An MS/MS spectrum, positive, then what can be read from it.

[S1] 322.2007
strong (>30%): 173.1323 [C13H17+] 159.1168 [C12H15+] 93.0700 [C7H9+] 211.1493 121.1014 [C9H13+] 105.0702 [C8H9+] 81.0701 [C6H9+] 135.1169 [C10H15+] 95.0857 [C7H11+] 145.1012 [C11H13+]
Interpretation: Composition C18H28NO4+; not identified further. Confidence 0.99. RT = 304 s

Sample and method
Sample origin: Rattus norvegicus
Instrument: Q Exactive
Study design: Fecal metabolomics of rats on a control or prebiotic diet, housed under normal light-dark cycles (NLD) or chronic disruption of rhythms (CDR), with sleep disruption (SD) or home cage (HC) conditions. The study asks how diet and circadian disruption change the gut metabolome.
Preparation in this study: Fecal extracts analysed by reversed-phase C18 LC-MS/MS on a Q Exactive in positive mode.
Setting: normal light-dark cycle
Material: feces
Treatment: control diet
Dataset: ONR Primary - Rat - fecal
Keywords: ONR, Stool, metabolomics, sleep, GNPS
